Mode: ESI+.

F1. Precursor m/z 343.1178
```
mz:81.071, abundance:281, label:C6H9+
mz:95.086, abundance:226, label:C7H11+
mz:137.060, abundance:497, label:C8H9O2+
mz:201.055, abundance:323, label:C12H9O3+
mz:205.065, abundance:441, label:C15H9O+
mz:222.068, abundance:272, label:C15H10O2+•
mz:233.060, abundance:348, label:C16H9O2+
mz:237.091, abundance:298, label:C16H13O2+
mz:250.063, abundance:321, label:C16H10O3+•
mz:265.086, abundance:692, label:C17H13O3+ (loss of C2H6O3)
mz:292.074, abundance:227, label:C18H12O4+•
mz:293.081, abundance:628, label:C18H13O4+ (loss of CH6O2)
mz:307.097, abundance:715, label:C19H15O4+ (loss of 2 H2O)
mz:325.107, abundance:999, label:C19H17O5+ (loss of H2O)
```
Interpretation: The ion is C19H19O6+. Confidence 1.00. Collision energy 27.5.

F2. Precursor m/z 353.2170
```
mz:55.055, abundance:131, label:C4H7+
mz:57.071, abundance:770, label:C4H9+
mz:69.071, abundance:171, label:C5H9+
mz:81.071, abundance:408, label:C6H9+
mz:85.066, abundance:325, label:C5H9O+
mz:95.086, abundance:248, label:C7H11+
mz:97.102, abundance:216, label:C7H13+
mz:99.081, abundance:518, label:C6H11O+
mz:137.133, abundance:338, label:C10H17+
mz:155.143, abundance:999, label:C10H19O+
mz:173.154, abundance:256, label:C10H21O2+
mz:177.055, abundance:163, label:C10H9O3+
mz:191.164, abundance:740, label:C10H23O3+
mz:217.050, abundance:928
```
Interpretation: Ion C16H33O8+, likely [M+H]+ of C16H32O8; structure open. Confidence 0.96. Collision energy 27.5.

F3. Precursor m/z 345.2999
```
mz:67.055, abundance:236, label:C5H7+
mz:69.071, abundance:475, label:C5H9+
mz:81.071, abundance:919, label:C6H9+
mz:83.086, abundance:162, label:C6H11+
mz:93.070, abundance:275, label:C7H9+
mz:95.086, abundance:999, label:C7H11+
mz:99.081, abundance:191, label:C6H11O+
mz:107.086, abundance:272, label:C8H11+
mz:109.102, abundance:855, label:C8H13+
mz:123.117, abundance:399, label:C9H15+
mz:135.117, abundance:261, label:C10H15+
mz:149.133, abundance:507, label:C11H17+
mz:205.195, abundance:527
mz:223.206, abundance:313
```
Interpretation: Level 3: related to FA 18:1;O2, with +C2H6 (+30.0470 Da). Likely C20H40O4, observed as [M+H]+. The link is tentative. Collision energy 27.5.

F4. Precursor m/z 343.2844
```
mz:67.055, abundance:416, label:C5H7+
mz:69.071, abundance:736, label:C5H9+
mz:81.071, abundance:844, label:C6H9+
mz:83.086, abundance:416, label:C6H11+
mz:93.071, abundance:299, label:C7H9+
mz:95.086, abundance:999, label:C7H11+
mz:107.086, abundance:371, label:C8H11+
mz:109.102, abundance:871, label:C8H13+
mz:111.117, abundance:273, label:C8H15+
mz:121.102, abundance:337, label:C9H13+
mz:123.117, abundance:424, label:C9H15+
mz:137.133, abundance:343, label:C10H17+
mz:247.243, abundance:317
mz:300.196, abundance:654
```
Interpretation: Level 3: related to FA 20:3;O2, with +H4 (+4.0313 Da). Formula C20H38O4, [M+H]+. The link is tentative. Collision energy 27.5.

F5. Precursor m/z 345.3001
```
mz:67.055, abundance:222, label:C5H7+
mz:69.071, abundance:351, label:C5H9+
mz:79.055, abundance:188, label:C6H7+
mz:81.071, abundance:999, label:C6H9+
mz:93.070, abundance:263, label:C7H9+
mz:95.086, abundance:958, label:C7H11+
mz:107.086, abundance:308, label:C8H11+
mz:109.102, abundance:574, label:C8H13+
mz:123.117, abundance:383, label:C9H15+
mz:135.117, abundance:230, label:C10H15+
mz:137.060, abundance:228
mz:149.132, abundance:202, label:C11H17+
mz:163.148, abundance:207, label:C12H19+
mz:291.269, abundance:307, label:C20H35O+ (loss of 3 H2O)
```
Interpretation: The ion is C20H41O4+. Confidence 0.92. Collision energy 27.5.

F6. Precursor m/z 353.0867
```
mz:145.029, abundance:50, label:C9H5O2+
mz:146.036, abundance:80
mz:161.060, abundance:132, label:C10H9O2+
mz:163.039, abundance:43, label:C9H7O3+
mz:177.055, abundance:156, label:C10H9O3+
mz:187.040, abundance:36
mz:202.026, abundance:107, label:C11H6O4+•
mz:217.050, abundance:999, label:C12H9O4+
mz:219.065, abundance:57, label:C12H11O4+
mz:245.045, abundance:146, label:C13H9O5+
mz:247.061, abundance:69, label:C13H11O5+
mz:275.055, abundance:66, label:C14H11O6+ (loss of C2H6O3)
mz:293.066, abundance:102, label:C14H13O7+ (loss of C2H4O2)
mz:305.065, abundance:52
```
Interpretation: Ion C16H17O9+, likely [M+H]+ of C16H16O9; structure open. Confidence 0.93. Collision energy 27.5.

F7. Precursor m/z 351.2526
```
mz:67.055, abundance:508, label:C5H7+
mz:79.055, abundance:570, label:C6H7+
mz:81.071, abundance:733, label:C6H9+
mz:91.055, abundance:399, label:C7H7+
mz:93.070, abundance:750, label:C7H9+
mz:95.086, abundance:501, label:C7H11+
mz:105.070, abundance:375, label:C8H9+
mz:107.086, abundance:440, label:C8H11+
mz:119.086, abundance:364, label:C9H11+
mz:121.101, abundance:327, label:C9H13+
mz:133.101, abundance:352, label:C10H13+
mz:147.117, abundance:304, label:C11H15+
mz:259.206, abundance:539, label:C18H27O+ (loss of C3H8O3)
mz:351.253, abundance:999, label:C21H35O4+ (precursor)
```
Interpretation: The ion is C21H35O4+. Confidence 1.00. Collision energy 27.5.

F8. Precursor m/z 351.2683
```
mz:67.055, abundance:461, label:C5H7+
mz:69.071, abundance:630, label:C5H9+
mz:81.071, abundance:661, label:C6H9+
mz:91.055, abundance:492, label:C7H7+
mz:93.071, abundance:757, label:C7H9+
mz:95.086, abundance:830, label:C7H11+
mz:105.070, abundance:978, label:C8H9+
mz:107.086, abundance:678, label:C8H11+
mz:109.102, abundance:534, label:C8H13+
mz:119.086, abundance:999, label:C9H11+
mz:121.101, abundance:576, label:C9H13+
mz:131.085, abundance:474, label:C10H11+
mz:133.102, abundance:504, label:C10H13+
mz:157.101, abundance:589, label:C12H13+
```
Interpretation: The ion is C25H35O+. Confidence 1.00. Collision energy 27.5.

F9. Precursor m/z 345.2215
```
mz:81.034, abundance:139, label:C5H5O+
mz:95.050, abundance:77, label:C6H7O+
mz:107.086, abundance:66, label:C8H11+
mz:135.081, abundance:65, label:C9H11O+
mz:154.078, abundance:68
mz:168.093, abundance:63
mz:169.101, abundance:999, label:C13H13+
mz:175.112, abundance:86, label:C12H15O+
mz:183.117, abundance:725, label:C14H15+
mz:195.117, abundance:78, label:C15H15+
mz:209.133, abundance:107, label:C16H17+
mz:251.180, abundance:54, label:C19H23+ (loss of C6H6O)
mz:277.195, abundance:56, label:C21H25+ (loss of C4H4O)
mz:345.221, abundance:253, label:C25H29O+ (precursor)
```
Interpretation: The ion is C25H29O+. Confidence 0.94. Collision energy 27.5.

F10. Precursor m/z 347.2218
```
mz:81.071, abundance:244, label:C6H9+
mz:93.070, abundance:174, label:C7H9+
mz:105.070, abundance:207, label:C8H9+
mz:107.086, abundance:152, label:C8H11+
mz:109.065, abundance:330, label:C7H9O+
mz:121.101, abundance:306, label:C9H13+
mz:143.086, abundance:151, label:C11H11+
mz:145.101, abundance:180, label:C11H13+
mz:167.107, abundance:169, label:C10H15O2+
mz:255.174, abundance:999, label:C18H23O+ (loss of C3H8O3)
mz:273.185, abundance:284, label:C18H25O2+ (loss of C3H6O2)
mz:285.185, abundance:428, label:C19H25O2+ (loss of C2H6O2)
mz:299.201, abundance:366, label:C20H27O2+ (loss of CH4O2)
mz:303.196, abundance:786, label:C19H27O3+ (loss of C2H4O)
```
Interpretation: Ion C21H31O4+, likely [M+H]+ of C21H30O4; structure open. Confidence 0.72. Collision energy 27.5.

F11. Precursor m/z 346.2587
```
mz:55.055, abundance:378, label:C4H7+
mz:67.055, abundance:999, label:C5H7+
mz:69.071, abundance:416, label:C5H9+
mz:79.055, abundance:371, label:C6H7+
mz:81.071, abundance:925, label:C6H9+
mz:91.055, abundance:278, label:C7H7+
mz:93.071, abundance:413, label:C7H9+
mz:95.086, abundance:455, label:C7H11+
mz:105.070, abundance:307, label:C8H9+
mz:107.086, abundance:491, label:C8H11+
mz:109.102, abundance:632, label:C8H13+
mz:173.117, abundance:862, label:C9H17O3+
mz:195.138, abundance:332
mz:275.201, abundance:771, label:C18H27O2+ (loss of H9NO3)
```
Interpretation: Ion C18H36NO5+, likely [M+NH4]+ of C18H32O5; structure open. Class: Fatty Acyls. Confidence 0.96. Collision energy 27.5.

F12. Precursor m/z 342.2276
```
mz:55.055, abundance:68, label:C4H7+
mz:71.086, abundance:72, label:C5H11+
mz:83.050, abundance:60, label:C5H7O+
mz:86.061, abundance:142, label:C4H8NO+
mz:98.097, abundance:89, label:C6H12N+
mz:111.044, abundance:62, label:C6H7O2+
mz:116.107, abundance:240, label:C6H14NO+
mz:142.086, abundance:115, label:C7H12NO2+
mz:143.107, abundance:76, label:C8H15O2+
mz:208.134, abundance:76, label:C12H18NO2+
mz:214.180, abundance:97, label:C12H24NO2+
mz:226.144, abundance:318, label:C12H20NO3+
mz:244.155, abundance:999, label:C12H22NO4+ (loss of C6H10O)
mz:342.228, abundance:119, label:C18H32NO5+ (precursor)
```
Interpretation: Ion formula probably C18H32NO5+. Confidence 0.82. Collision energy 27.5.

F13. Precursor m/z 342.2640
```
mz:55.055, abundance:397, label:C4H7+
mz:67.055, abundance:959, label:C5H7+
mz:69.071, abundance:448, label:C5H9+
mz:79.055, abundance:617, label:C6H7+
mz:81.071, abundance:999, label:C6H9+
mz:91.055, abundance:539, label:C7H7+
mz:93.071, abundance:785, label:C7H9+
mz:95.086, abundance:624, label:C7H11+
mz:105.070, abundance:575, label:C8H9+
mz:107.086, abundance:813, label:C8H11+
mz:119.086, abundance:427, label:C9H11+
mz:121.102, abundance:519, label:C9H13+
mz:133.101, abundance:423, label:C10H13+
mz:275.202, abundance:480, label:C18H27O2+ (loss of CH9NO2)
```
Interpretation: Ion C19H36NO4+, likely [M+NH4]+ of C19H32O4; structure open. Confidence 0.98. Collision energy 27.5.

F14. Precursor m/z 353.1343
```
mz:147.044, abundance:171, label:C9H7O2+
mz:188.071, abundance:141, label:C11H10NO2+
mz:201.102, abundance:457, label:C12H13N2O+
mz:207.065, abundance:154, label:C11H11O4+
mz:212.070, abundance:123, label:C13H10NO2+
mz:215.082, abundance:122, label:C12H11N2O2+
mz:229.097, abundance:920, label:C13H13N2O2+
mz:230.081, abundance:162, label:C13H12NO3+
mz:257.092, abundance:852, label:C14H13N2O3+ (loss of C2H8O4)
mz:272.091, abundance:143
mz:275.103, abundance:456, label:C14H15N2O4+ (loss of C2H6O3)
mz:317.114, abundance:248, label:C16H17N2O5+ (loss of 2 H2O)
mz:335.124, abundance:999, label:C16H19N2O6+ (loss of H2O)
mz:353.133, abundance:619, label:C16H21N2O7+ (precursor)
```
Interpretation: The ion is C16H21N2O7+. Confidence 0.99. Collision energy 27.5.

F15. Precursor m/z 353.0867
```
mz:117.034, abundance:46, label:C8H5O+
mz:145.028, abundance:100, label:C9H5O2+
mz:146.036, abundance:76
mz:149.060, abundance:52, label:C9H9O2+
mz:161.060, abundance:111, label:C10H9O2+
mz:177.055, abundance:314, label:C10H9O3+
mz:202.026, abundance:110, label:C11H6O4+•
mz:217.050, abundance:999, label:C12H9O4+
mz:219.065, abundance:48
mz:245.045, abundance:119, label:C13H9O5+
mz:247.060, abundance:70, label:C13H11O5+
mz:275.055, abundance:68, label:C14H11O6+ (loss of C2H6O3)
mz:293.066, abundance:86, label:C14H13O7+ (loss of C2H4O2)
mz:305.066, abundance:44, label:C15H13O7+ (loss of CH4O2)
```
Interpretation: Ion C16H17O9+, likely [M+H]+ of C16H16O9; structure open. Confidence 0.94. Collision energy 27.5.

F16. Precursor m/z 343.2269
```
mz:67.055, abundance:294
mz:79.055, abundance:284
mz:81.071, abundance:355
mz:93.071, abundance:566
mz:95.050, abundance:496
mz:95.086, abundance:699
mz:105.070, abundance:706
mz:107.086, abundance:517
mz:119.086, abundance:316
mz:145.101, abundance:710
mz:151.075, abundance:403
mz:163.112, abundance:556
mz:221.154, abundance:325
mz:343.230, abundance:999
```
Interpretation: Unknown. Collision energy 27.5.

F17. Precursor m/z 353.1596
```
mz:79.055, abundance:179, label:C6H7+
mz:81.034, abundance:481, label:C5H5O+
mz:81.071, abundance:405, label:C6H9+
mz:93.071, abundance:349, label:C7H9+
mz:105.070, abundance:248, label:C8H9+
mz:107.086, abundance:266, label:C8H11+
mz:109.029, abundance:490, label:C6H5O2+
mz:121.101, abundance:287, label:C9H13+
mz:127.039, abundance:183, label:C6H7O3+
mz:145.101, abundance:195, label:C11H13+
mz:163.112, abundance:390, label:C11H15O+
mz:191.107, abundance:241, label:C12H15O2+
mz:243.138, abundance:259, label:C16H19O2+
mz:353.159, abundance:999, label:C18H25O7+ (precursor)
```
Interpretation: Ion C18H25O7+, likely [M+H]+ of C18H24O7; structure open. Confidence 0.84. Collision energy 27.5.

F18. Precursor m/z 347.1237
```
mz:92.050, abundance:96, label:C6H6N+
mz:137.060, abundance:101, label:C8H9O2+
mz:138.055, abundance:97, label:C7H8NO2+
mz:164.071, abundance:77, label:C9H10NO2+
mz:166.050, abundance:65, label:C8H8NO3+
mz:198.092, abundance:85, label:C13H12NO+
mz:213.103, abundance:72, label:C13H13N2O+
mz:226.087, abundance:140, label:C14H12NO2+
mz:241.098, abundance:219, label:C14H13N2O2+
mz:269.092, abundance:63, label:C15H13N2O3+ (loss of C2H6O3)
mz:287.103, abundance:147, label:C15H15N2O4+ (loss of C2H4O2)
mz:301.119, abundance:130, label:C16H17N2O4+ (loss of CH2O2)
mz:329.111, abundance:64
mz:347.124, abundance:999, label:C17H19N2O6+ (precursor)
```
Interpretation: Ion C17H19N2O6+, likely [M+H]+ of C17H18N2O6; structure open. Confidence 0.78. Collision energy 27.5.

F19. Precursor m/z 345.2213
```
mz:81.034, abundance:136, label:C5H5O+
mz:95.050, abundance:72, label:C6H7O+
mz:105.070, abundance:58, label:C8H9+
mz:107.086, abundance:79, label:C8H11+
mz:135.081, abundance:74, label:C9H11O+
mz:154.078, abundance:62
mz:168.094, abundance:54
mz:169.101, abundance:999, label:C13H13+
mz:175.112, abundance:70, label:C12H15O+
mz:183.117, abundance:775, label:C14H15+
mz:195.117, abundance:82, label:C15H15+
mz:209.133, abundance:108, label:C16H17+
mz:223.148, abundance:62, label:C17H19+
mz:345.220, abundance:307, label:C25H29O+ (precursor)
```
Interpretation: The ion is C25H29O+. Confidence 0.94. Collision energy 27.5.

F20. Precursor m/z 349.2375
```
mz:79.055, abundance:390, label:C6H7+
mz:81.071, abundance:440
mz:91.055, abundance:419, label:C7H7+
mz:93.070, abundance:519, label:C7H9+
mz:95.086, abundance:449, label:C7H11+
mz:105.070, abundance:580, label:C8H9+
mz:107.086, abundance:479, label:C8H11+
mz:119.086, abundance:512, label:C9H11+
mz:145.101, abundance:583, label:C11H13+
mz:283.206, abundance:935, label:C20H27O+ (loss of CH6O3)
mz:287.201, abundance:630, label:C19H27O2+ (loss of C2H6O2)
mz:301.216, abundance:999, label:C20H29O2+ (loss of CH4O2)
mz:331.227, abundance:449, label:C21H31O3+ (loss of H2O)
mz:349.240, abundance:804, label:C21H33O4+ (precursor)
```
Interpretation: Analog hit: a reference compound | CC1C2=CC(=O)OC2(O)CC2C1C(O)CC1C(C)(CO)CCCC21C | [M+H]+ | delta -1.9793 | +CH2 -O. Formula C21H32O4, [M+H]+. The formula is firmer than the structure. Collision energy 27.5.

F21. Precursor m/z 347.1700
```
mz:71.050, abundance:194, label:C4H7O+
mz:79.055, abundance:117, label:C6H7+
mz:81.034, abundance:140, label:C5H5O+
mz:81.071, abundance:397, label:C6H9+
mz:93.070, abundance:149, label:C7H9+
mz:95.086, abundance:148, label:C7H11+
mz:121.101, abundance:999, label:C9H13+
mz:123.117, abundance:232, label:C9H15+
mz:125.060, abundance:159, label:C7H9O2+
mz:139.112, abundance:270, label:C9H15O+
mz:167.107, abundance:536, label:C10H15O2+
mz:185.117, abundance:314, label:C10H17O3+
mz:311.149, abundance:160, label:C16H23O6+ (loss of 2 H2O)
mz:329.160, abundance:217, label:C16H25O7+ (loss of H2O)
```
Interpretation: The ion is C16H27O8+. Confidence 1.00. Collision energy 27.5.

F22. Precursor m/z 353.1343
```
mz:147.044, abundance:141, label:C9H7O2+
mz:188.070, abundance:144, label:C11H10NO2+
mz:201.102, abundance:414, label:C12H13N2O+
mz:212.071, abundance:132, label:C13H10NO2+
mz:215.082, abundance:139, label:C12H11N2O2+
mz:227.082, abundance:122, label:C13H11N2O2+
mz:229.097, abundance:986, label:C13H13N2O2+
mz:230.082, abundance:134, label:C13H12NO3+
mz:257.092, abundance:944, label:C14H13N2O3+ (loss of C2H8O4)
mz:272.092, abundance:190, label:C15H14NO4+ (loss of CH7NO3)
mz:275.103, abundance:464, label:C14H15N2O4+ (loss of C2H6O3)
mz:317.114, abundance:225, label:C16H17N2O5+ (loss of 2 H2O)
mz:335.124, abundance:999, label:C16H19N2O6+ (loss of H2O)
mz:353.133, abundance:649, label:C16H21N2O7+ (precursor)
```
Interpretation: The ion is C16H21N2O7+. Confidence 0.99. Collision energy 27.5.

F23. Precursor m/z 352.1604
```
mz:69.034, abundance:335, label:C4H5O+
mz:69.071, abundance:382, label:C5H9+
mz:81.034, abundance:273, label:C5H5O+
mz:81.071, abundance:181, label:C6H9+
mz:85.029, abundance:999, label:C4H5O2+
mz:87.008, abundance:417, label:C3H3O3+
mz:97.029, abundance:404, label:C5H5O2+
mz:105.019, abundance:695, label:C3H5O4+
mz:109.029, abundance:296, label:C6H5O2+
mz:127.039, abundance:692, label:C6H7O3+
mz:145.050, abundance:501, label:C6H9O4+
mz:159.029, abundance:201, label:C6H7O5+
mz:195.102, abundance:262, label:C11H15O3+
mz:231.050, abundance:281
```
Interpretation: Ion C14H26NO9+, likely [M+NH4]+ of C14H22O9; structure open. Confidence 0.96. Collision energy 27.5.
Chance of each structure for C14H22O9 [M+NH4]+: 0.10 CC(C)=CCOC1OC(COC(=O)CC(=O)O)C(O)C(O)C1O (in silico); 0.04 C=CC(C)(C)OC1OC(COC(=O)CC(=O)O)C(O)C(O)C1O (in silico); 0.86 other

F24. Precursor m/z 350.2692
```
mz:81.071, abundance:155, label:C6H9+
mz:93.071, abundance:61, label:C7H9+
mz:105.070, abundance:56, label:C8H9+
mz:107.086, abundance:60, label:C8H11+
mz:109.065, abundance:98
mz:119.086, abundance:62, label:C9H11+
mz:133.101, abundance:50, label:C10H13+
mz:145.101, abundance:45, label:C11H13+
mz:159.117, abundance:50, label:C12H15+
mz:231.175, abundance:64, label:C16H23O+
mz:271.206, abundance:488, label:C19H27O+ (loss of C2H9NO2)
mz:289.217, abundance:95
mz:332.259, abundance:577, label:C21H34NO2+ (loss of H2O)
mz:350.269, abundance:999, label:C21H36NO3+ (precursor)
```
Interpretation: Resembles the [M+H]+ spectrum of Amafolone (CC12CCC3C(CCC4CC(N)C(O)CC43C)C1CCC2=O, m/z 306.2428); the precursor differs by +C2H4O. Formula C21H35NO3, [M+H]+. The formula is firmer than the structure. Collision energy 27.5.

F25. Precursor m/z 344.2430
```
mz:67.055, abundance:177, label:C5H7+
mz:69.071, abundance:268, label:C5H9+
mz:71.050, abundance:97, label:C4H7O+
mz:79.055, abundance:222, label:C6H7+
mz:81.034, abundance:119, label:C5H5O+
mz:81.071, abundance:201, label:C6H9+
mz:91.055, abundance:127, label:C7H7+
mz:93.071, abundance:149, label:C7H9+
mz:95.050, abundance:153, label:C6H7O+
mz:95.086, abundance:91, label:C7H11+
mz:97.065, abundance:999, label:C6H9O+
mz:98.069, abundance:100
mz:109.065, abundance:258, label:C7H9O+
mz:115.076, abundance:173, label:C6H11O2+
```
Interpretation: Ion C18H34NO5+, likely [M+NH4]+ of C18H30O5; structure open. Confidence 0.97. Collision energy 27.5.

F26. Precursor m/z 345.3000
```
mz:67.055, abundance:308, label:C5H7+
mz:69.071, abundance:627, label:C5H9+
mz:81.071, abundance:999, label:C6H9+
mz:83.086, abundance:265, label:C6H11+
mz:93.070, abundance:418, label:C7H9+
mz:95.086, abundance:884, label:C7H11+
mz:107.086, abundance:478, label:C8H11+
mz:109.102, abundance:709, label:C8H13+
mz:121.101, abundance:378, label:C9H13+
mz:123.117, abundance:348, label:C9H15+
mz:191.179, abundance:299
mz:217.195, abundance:444
mz:235.206, abundance:384
mz:315.049, abundance:398
```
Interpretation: Level 3: related to FA 18:1;O2, with +C2H6 (+30.0470 Da). Likely C20H40O4, observed as [M+H]+. The formula is firmer than the structure. Collision energy 27.5.

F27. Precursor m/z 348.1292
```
mz:84.045, abundance:999, label:C4H6NO+
mz:85.029, abundance:294, label:C4H5O2+
mz:97.029, abundance:40, label:C5H5O2+
mz:99.045, abundance:128, label:C5H7O2+
mz:103.039, abundance:333, label:C4H7O3+
mz:109.029, abundance:96, label:C6H5O2+
mz:126.055, abundance:213, label:C6H8NO2+
mz:127.039, abundance:198, label:C6H7O3+
mz:145.050, abundance:85, label:C6H9O4+
mz:168.066, abundance:46, label:C8H10NO3+
mz:186.076, abundance:72, label:C8H12NO4+
mz:204.087, abundance:62, label:C8H14NO5+
mz:330.119, abundance:48, label:C14H20NO8+ (loss of H2O)
mz:348.129, abundance:337, label:C14H22NO9+ (precursor)
```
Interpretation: The ion is C14H22NO9+. Confidence 0.98. Collision energy 27.5.

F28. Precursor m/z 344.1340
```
mz:69.034, abundance:183, label:C4H5O+
mz:81.034, abundance:72, label:C5H5O+
mz:85.029, abundance:431, label:C4H5O2+
mz:91.055, abundance:103, label:C7H7+
mz:97.029, abundance:174, label:C5H5O2+
mz:98.976, abundance:124
mz:111.045, abundance:72, label:C6H7O2+
mz:119.049, abundance:354, label:C8H7O+
mz:127.039, abundance:115, label:C6H7O3+
mz:136.076, abundance:810, label:C8H10NO+
mz:145.050, abundance:91, label:C6H9O4+
mz:165.055, abundance:82, label:C9H9O3+
mz:182.081, abundance:999, label:C9H12NO3+
mz:254.081, abundance:83, label:C15H12NO3+ (loss of H10O5)
```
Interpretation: Ion C15H22NO8+, likely [M+H]+ of C15H21NO8; structure open. Confidence 0.96. Collision energy 27.5.
Chance of each structure for C15H21NO8 [M+H]+: 0.27 beta-Glucopyranosyl-O-tyrosine, NC(Cc1ccc(OC2OC(CO)C(O)C(O)C2O)cc1)C(=O)O; 0.24 O=C(O)C(Cc1ccc(O)cc1)NC1OC(CO)C(O)C(O)C1O; 0.49 other

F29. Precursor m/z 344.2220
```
mz:79.055, abundance:41, label:C6H7+
mz:91.055, abundance:41, label:C7H7+
mz:103.055, abundance:91, label:C8H7+
mz:107.050, abundance:52, label:C7H7O+
mz:108.081, abundance:132, label:C7H10N+
mz:122.097, abundance:102, label:C8H12N+
mz:130.066, abundance:38
mz:131.049, abundance:52, label:C9H7O+
mz:150.128, abundance:228, label:C10H16N+
mz:151.136, abundance:74
mz:180.102, abundance:47, label:C10H14NO2+
mz:300.196, abundance:999, label:C19H26NO2+ (loss of C2H4O)
mz:302.211, abundance:38
mz:344.222, abundance:784, label:C21H30NO3+ (precursor)
```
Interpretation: The ion is C21H30NO3+. Confidence 0.97. Collision energy 27.5.

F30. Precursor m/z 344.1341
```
mz:69.034, abundance:32
mz:85.029, abundance:178, label:C4H5O2+
mz:91.055, abundance:48, label:C7H7+
mz:97.029, abundance:40, label:C5H5O2+
mz:119.049, abundance:164, label:C8H7O+
mz:127.039, abundance:24
mz:145.049, abundance:39
mz:147.044, abundance:999, label:C9H7O2+
mz:165.055, abundance:519, label:C9H9O3+
```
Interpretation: Ion C15H22NO8+, likely [M+NH4]+ of C15H18O8; structure open. Class: Organooxygen compounds. Confidence 1.00. Collision energy 27.5.
Chance of each structure for C15H18O8 [M+NH4]+: 0.30 O=C(O)C=Cc1ccc(OC2OC(CO)C(O)C(O)C2O)cc1; 0.08 Coumaroyl Hexoside, O=C(C=Cc1ccc(O)cc1)OC1OC(CO)C(O)C(O)C1O; 0.05 O=C(O)C=Cc1ccccc1OC1OC(CO)C(O)C(O)C1O; 0.57 other

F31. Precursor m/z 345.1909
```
mz:137.060, abundance:279, label:C8H9O2+
mz:159.117, abundance:390, label:C12H15+
mz:171.080, abundance:178, label:C12H11O+
mz:171.117, abundance:215, label:C13H15+
mz:183.117, abundance:214, label:C14H15+
mz:185.132, abundance:325, label:C14H17+
mz:187.112, abundance:195, label:C13H15O+
mz:213.127, abundance:999, label:C15H17O+
mz:231.138, abundance:172
mz:259.133, abundance:236, label:C16H19O3+ (loss of CH10O4)
mz:273.149, abundance:326, label:C17H21O3+ (loss of H8O4)
mz:291.159, abundance:251
mz:295.154, abundance:172, label:C16H23O5+ (loss of CH6O2)
mz:309.170, abundance:599, label:C17H25O5+ (loss of 2 H2O)
```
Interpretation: Ion C17H29O7+, likely [M+H]+ of C17H28O7; structure open. Confidence 0.92. Collision energy 27.5.

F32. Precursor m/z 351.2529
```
mz:67.055, abundance:579, label:C5H7+
mz:79.055, abundance:841, label:C6H7+
mz:81.071, abundance:679, label:C6H9+
mz:91.055, abundance:558, label:C7H7+
mz:93.070, abundance:999, label:C7H9+
mz:95.086, abundance:499, label:C7H11+
mz:105.070, abundance:515, label:C8H9+
mz:107.086, abundance:618, label:C8H11+
mz:119.086, abundance:499, label:C9H11+
mz:133.101, abundance:471, label:C10H13+
mz:135.117, abundance:468, label:C10H15+
mz:147.117, abundance:493, label:C11H15+
mz:259.206, abundance:943, label:C18H27O+ (loss of C3H8O3)
mz:351.254, abundance:923, label:C21H35O4+ (precursor)
```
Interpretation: The ion is C21H35O4+. Confidence 1.00. Collision energy 27.5.

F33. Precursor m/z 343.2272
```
mz:81.071, abundance:260, label:C6H9+
mz:91.055, abundance:283, label:C7H7+
mz:93.071, abundance:604, label:C7H9+
mz:95.050, abundance:515, label:C6H7O+
mz:95.086, abundance:741, label:C7H11+
mz:105.070, abundance:727, label:C8H9+
mz:107.086, abundance:490, label:C8H11+
mz:117.070, abundance:238, label:C9H9+
mz:119.086, abundance:265, label:C9H11+
mz:145.101, abundance:754, label:C11H13+
mz:151.076, abundance:378, label:C9H11O2+
mz:163.112, abundance:506, label:C11H15O+
mz:221.153, abundance:270, label:C14H21O2+
mz:343.228, abundance:999, label:C22H31O3+ (precursor)
```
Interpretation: The ion is C22H31O3+. Confidence 1.00. Collision energy 27.5.

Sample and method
Study organism: Melia azedarach
MS platform: Q Exactive
Project: Reference metabolome of Melia azedarach, several tissues, redundant spectra removed
